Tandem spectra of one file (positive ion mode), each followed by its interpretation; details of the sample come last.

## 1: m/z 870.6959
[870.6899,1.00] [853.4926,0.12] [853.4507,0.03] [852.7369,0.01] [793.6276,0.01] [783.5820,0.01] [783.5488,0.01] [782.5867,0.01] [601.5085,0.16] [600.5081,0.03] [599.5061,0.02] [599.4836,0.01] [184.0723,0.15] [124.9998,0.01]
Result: [M+H]+ of PC 42:2, C50H96NO8P (rule-based lipid annotation). Only the total of carbons and double bonds is known. Retention 8.8 min.
Peak assignments: 184.0723 C9H12O4+•; 599.4836 C35H68O5P+; 870.6899 C50H97NO8P+ precursor

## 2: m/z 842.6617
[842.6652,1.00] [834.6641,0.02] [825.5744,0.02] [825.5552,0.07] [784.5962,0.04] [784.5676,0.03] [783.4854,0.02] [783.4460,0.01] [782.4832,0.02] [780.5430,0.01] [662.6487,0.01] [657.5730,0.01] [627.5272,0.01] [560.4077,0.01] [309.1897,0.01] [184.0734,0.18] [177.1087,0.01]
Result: Level 3: PC 40:2 | C48H92NO8P | [M+H]+. Only the total of carbons and double bonds is known. Retention 8.2 min.
Peak assignments: 184.0734 C5H15NO4P+; 560.4077 C30H59NO6P+; 784.5962 C45H85O8P+•; 842.6652 C48H93NO8P+ precursor

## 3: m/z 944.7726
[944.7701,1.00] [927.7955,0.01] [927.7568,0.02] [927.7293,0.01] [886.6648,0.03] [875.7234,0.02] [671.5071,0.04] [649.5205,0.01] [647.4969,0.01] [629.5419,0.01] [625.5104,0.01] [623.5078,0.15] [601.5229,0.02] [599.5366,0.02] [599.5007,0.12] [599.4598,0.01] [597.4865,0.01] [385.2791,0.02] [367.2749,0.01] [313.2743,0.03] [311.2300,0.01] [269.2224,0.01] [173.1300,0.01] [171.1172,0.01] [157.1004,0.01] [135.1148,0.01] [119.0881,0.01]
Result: Ion formula C61H102NO6+; adduct and structure open. Class: Glycerolipids. Confidence 0.99. Retention 10.0 min.
Peak assignments: 171.1172 C13H15+; 313.2743 C19H37O3+; 385.2791 C28H35N+•; 597.4865 C39H65O4+; 599.5007 C39H67O4+; 671.5071 C45H67O4+; 944.7701 C61H102NO6+ precursor

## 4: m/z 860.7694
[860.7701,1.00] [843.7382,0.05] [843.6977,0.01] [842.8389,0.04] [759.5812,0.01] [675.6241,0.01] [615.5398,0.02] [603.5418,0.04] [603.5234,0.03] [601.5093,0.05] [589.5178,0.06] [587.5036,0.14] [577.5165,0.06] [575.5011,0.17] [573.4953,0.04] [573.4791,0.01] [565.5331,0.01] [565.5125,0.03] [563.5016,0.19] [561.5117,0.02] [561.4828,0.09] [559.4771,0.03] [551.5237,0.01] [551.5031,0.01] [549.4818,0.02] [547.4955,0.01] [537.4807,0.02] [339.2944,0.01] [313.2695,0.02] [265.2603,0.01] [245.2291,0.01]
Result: Ion formula C54H102NO6+; adduct and structure open. Class: Glycerolipids. Confidence 1.00. Retention 10.3 min.
Peak assignments: 551.5031 C35H67O4+; 561.5117 C33H69O6+; 563.5016 C36H67O4+; 575.5011 C37H67O4+; 577.5165 C37H69O4+; 587.5036 C38H67O4+; 589.5178 C38H69O4+; 601.5093 C38H67NO4+•; 603.5234 C38H69NO4+•; 615.5398 C40H71O4+; 860.7701 C54H102NO6+ precursor

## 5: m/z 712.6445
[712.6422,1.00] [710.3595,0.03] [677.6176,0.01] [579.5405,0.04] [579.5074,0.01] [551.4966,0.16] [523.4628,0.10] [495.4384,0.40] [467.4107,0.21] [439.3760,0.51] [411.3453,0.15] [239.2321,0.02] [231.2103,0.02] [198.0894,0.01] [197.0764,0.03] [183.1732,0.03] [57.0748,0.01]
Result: Ion formula C43H86NO6+; adduct and structure open. Class: Glycerolipids. Confidence 1.00. Retention 9.5 min.
Peak assignments: 411.3453 C25H47O4+; 439.3760 C27H51O4+; 467.4107 C29H55O4+; 495.4384 C31H59O4+; 712.6422 C43H86NO6+ precursor

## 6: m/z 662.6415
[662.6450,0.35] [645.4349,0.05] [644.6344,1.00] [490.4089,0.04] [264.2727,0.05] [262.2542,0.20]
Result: Ion C43H84NO3+, likely [M+H]+ of C43H83NO3; structure open. Confidence 0.96. Retention 8.7 min.
Peak assignments: 262.2542 C18H32N+; 644.6344 C43H82NO2+ (loss of H2O); 662.6450 C43H84NO3+ precursor

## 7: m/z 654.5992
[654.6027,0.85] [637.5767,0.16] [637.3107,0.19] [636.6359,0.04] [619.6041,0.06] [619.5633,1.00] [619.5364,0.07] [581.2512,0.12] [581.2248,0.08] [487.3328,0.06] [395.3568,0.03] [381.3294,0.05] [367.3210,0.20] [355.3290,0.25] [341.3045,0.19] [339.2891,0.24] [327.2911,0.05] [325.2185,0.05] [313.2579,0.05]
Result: DG 37:1, C40H76O5, [M+NH4]+; diacylglycerol by its class-specific fragments. Retention 8.6 min.
Peak assignments: 327.2911 C20H39O3+; 339.2891 C21H39O3+; 341.3045 C21H41O3+; 367.3210 C23H43O3+; 619.5633 C40H75O4+ (loss of H2O + NH3); 637.5767 C40H77O5+ (loss of NH3); 654.6027 C40H80NO5+ precursor

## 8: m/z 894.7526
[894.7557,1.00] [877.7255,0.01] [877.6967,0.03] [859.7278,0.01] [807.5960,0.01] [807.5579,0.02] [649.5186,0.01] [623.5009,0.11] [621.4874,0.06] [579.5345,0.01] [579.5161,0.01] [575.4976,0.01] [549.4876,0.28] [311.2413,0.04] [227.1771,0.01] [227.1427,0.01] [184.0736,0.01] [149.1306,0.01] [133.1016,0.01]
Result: Lipid: TG 54:7 (C57H96O6, [M+NH4]+). Sum composition; the individual chains are not resolved. Retention 10.1 min.
Peak assignments: 133.1016 C10H13+; 549.4876 C35H65O4+; 621.4874 C41H65O4+; 623.5009 C41H67O4+; 649.5186 C43H69O4+; 894.7557 C57H100NO6+ precursor

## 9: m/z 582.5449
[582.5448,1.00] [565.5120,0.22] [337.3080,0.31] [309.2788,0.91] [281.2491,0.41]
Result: Ion C36H72NO4+, likely [M+NH4]+ of C36H68O4; structure open. Confidence 0.99. Retention 9.0 min.
Peak assignments: 281.2491 C18H33O2+; 309.2788 C20H37O2+; 582.5448 C36H72NO4+ precursor

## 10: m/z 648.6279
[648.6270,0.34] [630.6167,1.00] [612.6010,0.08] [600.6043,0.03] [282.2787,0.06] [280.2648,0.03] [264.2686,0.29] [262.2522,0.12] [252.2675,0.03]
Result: Ion formula C42H82NO3+; adduct and structure open. Class: Sphingolipids. Confidence 1.00. Retention 8.5 min.
Peak assignments: 262.2522 C18H32N+; 264.2686 C18H34N+; 282.2787 C18H36NO+; 630.6167 C42H80NO2+ (loss of H2O); 648.6270 C42H82NO3+ precursor

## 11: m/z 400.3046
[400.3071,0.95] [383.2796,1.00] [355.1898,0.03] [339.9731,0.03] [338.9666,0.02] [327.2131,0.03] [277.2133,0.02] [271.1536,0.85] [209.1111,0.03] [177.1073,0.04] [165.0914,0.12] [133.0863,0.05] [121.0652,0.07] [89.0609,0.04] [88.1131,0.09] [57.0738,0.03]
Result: Ion formula C22H42NO5+; adduct and structure open. Class: Benzene and substituted derivatives. Confidence 1.00. Retention 8.7 min.
Peak assignments: 121.0652 C8H9O+; 165.0914 C10H13O2+; 271.1536 C14H23O5+ (loss of C8H19N); 383.2796 C22H39O5+ (loss of NH3); 400.3071 C22H42NO5+ precursor

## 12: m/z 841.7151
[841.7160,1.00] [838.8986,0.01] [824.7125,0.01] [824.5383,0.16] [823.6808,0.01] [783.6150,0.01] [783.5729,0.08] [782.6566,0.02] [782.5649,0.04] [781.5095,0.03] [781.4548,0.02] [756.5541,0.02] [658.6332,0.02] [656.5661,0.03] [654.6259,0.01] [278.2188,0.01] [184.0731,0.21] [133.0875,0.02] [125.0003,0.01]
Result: [M+H]+ of SM 44:2;O2, C49H97N2O6P (rule-based lipid annotation). Retention 8.4 min.
Peak assignments: 125.0003 C2H6O4P+; 184.0731 C5H15NO4P+; 841.7160 C49H98N2O6P+ precursor

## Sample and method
Source: Rattus norvegicus
Strain: high capacity runner (HCR)
Method: positive mode
Treatment: 10 minutes exercise
Material: isolated skeletal muscle mitochondria (gastrocnemius)
Title: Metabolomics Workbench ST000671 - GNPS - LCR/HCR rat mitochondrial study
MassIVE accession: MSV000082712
